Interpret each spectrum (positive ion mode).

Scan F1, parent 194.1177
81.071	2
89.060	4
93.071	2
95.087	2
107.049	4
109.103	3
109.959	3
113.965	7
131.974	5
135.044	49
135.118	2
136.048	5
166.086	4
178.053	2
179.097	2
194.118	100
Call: Fragment formulas: 166.086 C9H12NO2+, 135.044 C8H7O2+, 107.049 C7H7O+. Composition C11H16NO2+; not identified further. Eluted at 4.7 min.

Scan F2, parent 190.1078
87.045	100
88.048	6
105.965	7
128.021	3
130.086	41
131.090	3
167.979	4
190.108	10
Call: Main product ions: 130.086 C6H12NO2+, 87.045 C4H7O2+. Composition C8H16NO4+; not identified further. Class: Carboxylic acids and derivatives. Eluted at 4.6 min.

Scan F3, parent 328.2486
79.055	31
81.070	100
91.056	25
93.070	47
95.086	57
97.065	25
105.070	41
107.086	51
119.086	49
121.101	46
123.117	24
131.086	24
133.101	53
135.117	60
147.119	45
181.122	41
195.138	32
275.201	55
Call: Fragments: 135.117 C10H15+, 81.070 C6H9+. Likely formula C18H30O4 ([M+NH4]+, ion C18H34NO4+). Eluted at 4.8 min.

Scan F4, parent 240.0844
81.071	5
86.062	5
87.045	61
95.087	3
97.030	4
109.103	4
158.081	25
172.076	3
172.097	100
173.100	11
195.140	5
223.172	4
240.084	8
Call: Likely formula C9H15NO5 ([M+Na]+, ion C9H15NNaO5+). Class: Carboxylic acids and derivatives. Another ion of the same compound would help confirm this. Eluted at 4.5 min.

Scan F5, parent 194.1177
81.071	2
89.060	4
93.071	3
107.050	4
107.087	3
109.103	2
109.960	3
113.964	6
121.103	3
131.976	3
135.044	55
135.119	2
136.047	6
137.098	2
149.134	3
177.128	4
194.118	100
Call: Assigned ions: 135.044 C8H7O2+, 107.050 C7H7O+. Composition C11H16NO2+; not identified further. Eluted at 4.4 min.

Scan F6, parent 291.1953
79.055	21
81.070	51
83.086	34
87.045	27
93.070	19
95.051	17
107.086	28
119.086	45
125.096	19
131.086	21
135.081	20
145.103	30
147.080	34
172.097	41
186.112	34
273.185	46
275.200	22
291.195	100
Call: Fragment formulas: 273.185 C18H25O2+, 81.070 C6H9+. Composition C18H27O3+; not identified further. Eluted at 4.5 min.

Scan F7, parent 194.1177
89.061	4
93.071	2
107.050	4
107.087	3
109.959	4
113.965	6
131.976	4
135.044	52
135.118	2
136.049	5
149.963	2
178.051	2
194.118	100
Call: Main product ions: 135.044 C8H7O2+, 107.050 C7H7O+. Composition C11H16NO2+; not identified further. Eluted at 4.5 min.

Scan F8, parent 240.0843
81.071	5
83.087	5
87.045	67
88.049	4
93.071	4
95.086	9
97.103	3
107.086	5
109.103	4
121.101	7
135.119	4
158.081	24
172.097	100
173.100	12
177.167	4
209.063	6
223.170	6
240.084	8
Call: Likely formula C9H15NO5 ([M+Na]+, ion C9H15NNaO5+). Class: Carboxylic acids and derivatives. Another ion of the same compound would help confirm this. Eluted at 4.7 min.

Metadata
Organism: Zea mays
Mass spectrometer: Q-Exactive
Health: healthy
Method: Q-Exactive LC-MS/MS
Title: 3D-Maize I
Keywords: Maize, Metabolomics, LC-MS/MS
